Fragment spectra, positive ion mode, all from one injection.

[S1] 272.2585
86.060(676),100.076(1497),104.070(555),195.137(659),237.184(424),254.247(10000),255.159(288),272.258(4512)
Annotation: C16H34NO2+; most likely C16H33NO2 as [M+H]+. No structure assigned. Retention 271 s.
Possible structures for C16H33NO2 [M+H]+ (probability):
- CCCCCCCCCCCCN1CCOC(O)C1 (in silico) (11%)
- something else (89%)
Annotated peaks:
- 272.258 precursor
- 254.247 C16H32NO+ loss of H2O
- 104.070 C4H10NO2+
- 100.076 C5H10NO+
- 86.060 C4H8NO+

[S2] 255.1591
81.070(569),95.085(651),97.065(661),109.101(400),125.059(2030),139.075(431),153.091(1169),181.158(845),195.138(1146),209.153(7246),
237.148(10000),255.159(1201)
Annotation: C14H23O4+; most likely C14H22O4 as [M+H]+. No structure assigned. Retention 264 s.
Annotated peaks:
- 255.159 precursor
- 237.148 C14H21O3+ loss of H2O
- 209.153 C13H21O2+ loss of CH2O2
- 195.138 C12H19O2+ loss of C2H4O2
- 181.158 C12H21O+ loss of C2H2O3
- 153.091 C9H13O2+
- 139.075 C8H11O2+
- 125.059 C7H9O2+
- 109.101 C8H13+
- 97.065 C6H9O+
- 95.085 C7H11+
- 81.070 C6H9+

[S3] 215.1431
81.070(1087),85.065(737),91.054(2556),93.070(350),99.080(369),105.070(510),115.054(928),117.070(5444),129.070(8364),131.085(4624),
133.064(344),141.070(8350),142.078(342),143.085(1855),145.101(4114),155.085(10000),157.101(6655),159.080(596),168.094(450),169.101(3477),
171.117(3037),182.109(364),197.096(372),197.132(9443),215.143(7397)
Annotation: Ion formula C15H19O+; adduct and structure open. Retention 255 s.
Annotated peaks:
- 215.143 precursor
- 197.132 C15H17+ loss of H2O
- 171.117 C13H15+ loss of C2H4O
- 169.101 C13H13+ loss of C2H6O
- 159.080 C11H11O+ loss of C4H8
- 157.101 C12H13+ loss of C3H6O
- 155.085 C12H11+ loss of C3H8O
- 145.101 C11H13+ loss of C4H6O
- 143.085 C11H11+ loss of C4H8O
- 141.070 C11H9+ loss of C4H10O
- 131.085 C10H11+ loss of C5H8O
- 129.070 C10H9+ loss of C5H10O
- 117.070 C9H9+ loss of C6H10O
- 115.054 C9H7+
- 105.070 C8H9+
- 91.054 C7H7+
- 85.065 C5H9O+
- 81.070 C6H9+

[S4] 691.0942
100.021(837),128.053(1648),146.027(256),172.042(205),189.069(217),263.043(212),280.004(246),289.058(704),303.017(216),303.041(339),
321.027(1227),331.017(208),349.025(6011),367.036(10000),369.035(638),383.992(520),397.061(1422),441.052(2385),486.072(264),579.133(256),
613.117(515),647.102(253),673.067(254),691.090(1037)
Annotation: Unassigned. Retention 253 s.

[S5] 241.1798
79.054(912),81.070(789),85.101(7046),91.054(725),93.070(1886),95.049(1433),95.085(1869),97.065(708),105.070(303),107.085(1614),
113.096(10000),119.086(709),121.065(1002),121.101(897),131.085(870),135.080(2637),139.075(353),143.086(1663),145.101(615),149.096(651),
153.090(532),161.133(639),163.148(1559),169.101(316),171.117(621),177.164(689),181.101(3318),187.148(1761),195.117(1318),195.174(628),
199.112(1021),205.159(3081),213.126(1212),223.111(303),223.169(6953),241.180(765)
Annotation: Ion formula C14H25O3+; adduct and structure open. Retention 279 s.
Annotated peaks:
- 241.180 precursor
- 223.169 C14H23O2+ loss of H2O
- 205.159 C14H21O+ loss of 2 H2O
- 195.174 C13H23O+ loss of CH2O2
- 187.148 C14H19+ loss of 3 H2O
- 177.164 C13H21+ loss of CH2O2 + H2O
- 171.117 C13H15+ loss of CH10O3
- 163.148 C12H19+ loss of C2H6O3
- 161.133 C12H17+ loss of C2H8O3
- 153.090 C9H13O2+ loss of C5H12O
- 145.101 C11H13+ loss of C3H12O3
- 143.086 C11H11+ loss of C3H14O3
- 131.085 C10H11+
- 121.101 C9H13+
- 121.065 C8H9O+
- 119.086 C9H11+
- 113.096 C7H13O+
- 107.085 C8H11+
- 97.065 C6H9O+
- 95.085 C7H11+
- 95.049 C6H7O+
- 93.070 C7H9+
- 91.054 C7H7+
- 85.101 C6H13+
- 81.070 C6H9+
- 79.054 C6H7+

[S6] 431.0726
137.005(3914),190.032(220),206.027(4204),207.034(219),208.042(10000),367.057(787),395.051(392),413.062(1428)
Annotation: C20H19N2O5S2+; most likely C20H18N2O5S2 as [M+H]+. No structure assigned. Retention 261 s.
Annotated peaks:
- 413.062 C20H17N2O4S2+ loss of H2O
- 367.057 C19H15N2O2S2+ loss of CH2O2 + H2O
- 208.042 C10H10NO2S+
- 206.027 C10H8NO2S+
- 137.005 C7H5OS+

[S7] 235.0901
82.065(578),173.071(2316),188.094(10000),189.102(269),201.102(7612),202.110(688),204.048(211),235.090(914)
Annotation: Best ion formula, uncertain: C12H15N2OS+. Retention 272 s.
Annotated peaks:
- 235.090 precursor
- 201.102 C12H13N2O+ loss of H2S
- 188.094 C11H12N2O+•
- 173.071 C10H9N2O+ loss of C2H6S
- 82.065 C5H8N+

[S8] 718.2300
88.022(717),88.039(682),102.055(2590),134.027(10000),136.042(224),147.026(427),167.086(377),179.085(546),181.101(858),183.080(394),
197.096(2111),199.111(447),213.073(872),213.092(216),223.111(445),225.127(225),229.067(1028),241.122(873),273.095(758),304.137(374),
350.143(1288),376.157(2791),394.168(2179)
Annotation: Formula only (level 4): C26H43N3O18S, [M+H]+. Retention 260 s.
Annotated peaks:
- 273.095 C16H17O2S+
- 213.073 C14H13S+
- 199.111 C14H15O+
- 147.026 C9H7S+
- 134.027 C4H8NO2S+
- 102.055 C4H8NO2+
- 88.039 C3H6NO2+
- 88.022 C3H6NS+

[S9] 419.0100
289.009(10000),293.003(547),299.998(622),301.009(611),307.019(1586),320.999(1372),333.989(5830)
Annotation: No confident match or formula. Retention 259 s.

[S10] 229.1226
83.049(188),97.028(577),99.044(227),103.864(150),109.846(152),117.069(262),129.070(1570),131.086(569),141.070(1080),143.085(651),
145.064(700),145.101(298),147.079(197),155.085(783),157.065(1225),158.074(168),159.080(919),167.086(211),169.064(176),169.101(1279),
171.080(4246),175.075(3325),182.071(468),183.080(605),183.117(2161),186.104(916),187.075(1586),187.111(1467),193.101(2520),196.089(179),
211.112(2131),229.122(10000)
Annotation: Ion formula C15H17O2+; adduct and structure open. Retention 258 s.
Annotated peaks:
- 229.122 precursor
- 211.112 C15H15O+ loss of H2O
- 193.101 C15H13+ loss of 2 H2O
- 187.111 C13H15O+ loss of C2H2O
- 187.075 C12H11O2+ loss of C3H6
- 186.104 C13H14O+•
- 183.117 C14H15+ loss of CH2O2
- 183.080 C13H11O+ loss of C2H6O
- 175.075 C11H11O2+ loss of C4H6
- 171.080 C12H11O+ loss of C3H6O
- 169.101 C13H13+ loss of C2H4O2
- 169.064 C12H9O+ loss of C3H8O
- 167.086 C13H11+ loss of C2H6O2
- 159.080 C11H11O+ loss of C4H6O
- 157.065 C11H9O+ loss of C4H8O
- 155.085 C12H11+ loss of C3H6O2
- 147.079 C10H11O+ loss of C5H6O
- 145.101 C11H13+ loss of C4H4O2
- 145.064 C10H9O+ loss of C5H8O
- 143.085 C11H11+ loss of C4H6O2
- 141.070 C11H9+ loss of C4H8O2
- 131.086 C10H11+ loss of C5H6O2
- 129.070 C10H9+
- 117.069 C9H9+
- 99.044 C5H7O2+
- 97.028 C5H5O2+
- 83.049 C5H7O+

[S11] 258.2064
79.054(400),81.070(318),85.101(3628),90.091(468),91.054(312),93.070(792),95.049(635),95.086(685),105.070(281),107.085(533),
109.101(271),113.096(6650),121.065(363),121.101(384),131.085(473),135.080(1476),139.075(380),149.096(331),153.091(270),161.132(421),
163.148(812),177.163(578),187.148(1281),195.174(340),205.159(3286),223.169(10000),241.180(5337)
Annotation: Ion formula C14H28NO3+; adduct and structure open. Retention 279 s.
Annotated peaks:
- 241.180 C14H25O3+ loss of NH3
- 223.169 C14H23O2+ loss of H2O + NH3
- 205.159 C14H21O+ loss of 2 H2O + NH3
- 187.148 C14H19+ loss of H9NO3
- 177.163 C13H21+ loss of CH7NO3
- 163.148 C12H19+ loss of C2H9NO3
- 161.132 C12H17+ loss of C2H11NO3
- 135.080 C9H11O+
- 131.085 C10H11+
- 113.096 C7H13O+
- 107.085 C8H11+
- 95.086 C7H11+
- 95.049 C6H7O+
- 93.070 C7H9+
- 85.101 C6H13+

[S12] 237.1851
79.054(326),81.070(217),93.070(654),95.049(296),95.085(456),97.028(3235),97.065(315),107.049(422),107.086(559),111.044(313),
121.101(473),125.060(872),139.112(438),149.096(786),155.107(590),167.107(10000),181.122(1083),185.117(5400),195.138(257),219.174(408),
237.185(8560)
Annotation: Ion formula C15H25O2+; adduct and structure open. Retention 280 s.
Annotated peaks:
- 237.185 precursor
- 219.174 C15H23O+ loss of H2O
- 181.122 C11H17O2+ loss of C4H8
- 167.107 C10H15O2+ loss of C5H10
- 155.107 C9H15O2+ loss of C6H10
- 149.096 C10H13O+ loss of C5H12O
- 139.112 C9H15O+ loss of C6H10O
- 125.060 C7H9O2+
- 121.101 C9H13+
- 107.086 C8H11+
- 107.049 C7H7O+
- 97.028 C5H5O2+
- 95.085 C7H11+
- 93.070 C7H9+

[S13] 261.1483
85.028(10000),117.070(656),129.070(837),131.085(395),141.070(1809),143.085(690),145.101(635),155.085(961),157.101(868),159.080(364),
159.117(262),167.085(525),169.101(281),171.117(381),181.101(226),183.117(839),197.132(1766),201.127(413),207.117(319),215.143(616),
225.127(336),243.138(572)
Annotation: Ion formula C16H21O3+; adduct and structure open. Retention 255 s.
Annotated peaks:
- 243.138 C16H19O2+ loss of H2O
- 215.143 C15H19O+ loss of CH2O2
- 201.127 C14H17O+ loss of C2H4O2
- 197.132 C15H17+ loss of CH2O2 + H2O
- 183.117 C14H15+ loss of C2H6O3
- 167.085 C13H11+ loss of C3H10O3
- 157.101 C12H13+
- 155.085 C12H11+
- 145.101 C11H13+
- 143.085 C11H11+
- 141.070 C11H9+
- 129.070 C10H9+
- 117.070 C9H9+
- 85.028 C4H5O2+

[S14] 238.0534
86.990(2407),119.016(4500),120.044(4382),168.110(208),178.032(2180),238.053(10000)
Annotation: C11H12NO3S+; most likely C11H11NO3S as [M+H]+. No structure assigned. Likely class: Carboxylic acids and derivatives. Retention 279 s.
Possible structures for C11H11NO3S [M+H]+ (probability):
- COC(=O)C1CSC(c2ccccc2O)=N1 (46%)
- something else (54%)
Annotated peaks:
- 238.053 precursor
- 178.032 C9H8NOS+ loss of C2H4O2
- 120.044 C7H6NO+
- 119.016 C4H7O2S+
- 86.990 C3H3OS+

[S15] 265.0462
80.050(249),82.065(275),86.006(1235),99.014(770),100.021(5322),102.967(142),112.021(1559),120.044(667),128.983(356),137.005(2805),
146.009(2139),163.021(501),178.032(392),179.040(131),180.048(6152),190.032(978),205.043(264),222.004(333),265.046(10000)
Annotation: C12H13N2OS2+; most likely C12H12N2OS2 as [M+H]+. No structure assigned. Likely class: Phenols. Retention 266 s.
Possible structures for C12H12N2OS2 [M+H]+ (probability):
- Oc1ccccc1C1=NC(C2N=CCS2)CS1 (in silico) (15%)
- something else (85%)
Annotated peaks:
- 265.046 precursor
- 222.004 C10H8NOS2+ loss of C2H5N
- 205.043 C10H9N2OS+ loss of C2H4S
- 190.032 C10H8NOS+ loss of C2H5NS
- 180.048 C9H10NOS+ loss of C3H3NS
- 178.032 C9H8NOS+ loss of C3H5NS
- 163.021 C9H7OS+
- 146.009 C5H8NS2+
- 137.005 C7H5OS+
- 128.983 C5H5S2+
- 120.044 C7H6NO+
- 112.021 C5H6NS+
- 100.021 C4H6NS+
- 86.006 C3H4NS+
- 82.065 C5H8N+
- 80.050 C5H6N+

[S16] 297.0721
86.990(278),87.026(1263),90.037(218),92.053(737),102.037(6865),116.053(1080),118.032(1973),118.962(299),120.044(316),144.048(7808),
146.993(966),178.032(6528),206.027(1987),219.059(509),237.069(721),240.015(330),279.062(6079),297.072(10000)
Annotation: C13H17N2O2S2+; most likely C13H16N2O2S2 as [M+H]+. No structure assigned. Retention 265 s.
Annotated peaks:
- 297.072 precursor
- 279.062 C13H15N2OS2+ loss of H2O
- 240.015 C10H10NO2S2+ loss of C3H7N
- 237.069 C11H13N2O2S+ loss of C2H4S
- 219.059 C11H11N2OS+ loss of C2H6OS
- 206.027 C10H8NO2S+ loss of C3H9NS
- 178.032 C9H8NOS+
- 146.993 C5H7OS2+
- 144.048 C6H10NOS+
- 120.044 C7H6NO+
- 118.032 C4H8NOS+
- 116.053 C5H10NS+
- 102.037 C4H8NS+
- 92.053 C3H10NS+
- 87.026 C4H7S+

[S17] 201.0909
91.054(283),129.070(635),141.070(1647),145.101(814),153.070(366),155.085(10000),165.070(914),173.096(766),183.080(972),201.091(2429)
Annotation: Ion formula C13H13O2+; adduct and structure open. Retention 257 s.
Annotated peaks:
- 201.091 precursor
- 183.080 C13H11O+ loss of H2O
- 173.096 C12H13O+ loss of CO
- 165.070 C13H9+ loss of 2 H2O
- 155.085 C12H11+ loss of CH2O2
- 145.101 C11H13+ loss of C2O2
- 141.070 C11H9+ loss of C2H4O2
- 129.070 C10H9+ loss of C3H4O2

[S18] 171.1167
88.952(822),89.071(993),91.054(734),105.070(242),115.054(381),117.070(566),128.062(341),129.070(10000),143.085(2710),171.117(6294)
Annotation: Ion formula C13H15+; adduct and structure open. Retention 252 s.
Annotated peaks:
- 171.117 precursor
- 143.085 C11H11+ loss of C2H4
- 129.070 C10H9+ loss of C3H6
- 117.070 C9H9+ loss of C4H6
- 91.054 C7H7+ loss of C6H8

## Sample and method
Organism or sample type: Pseudomonas
Instrument: Q Exactive
Fraction: 5
Dataset: Fractions Pseudomonas
Tags: Bioactivity guided fractionation
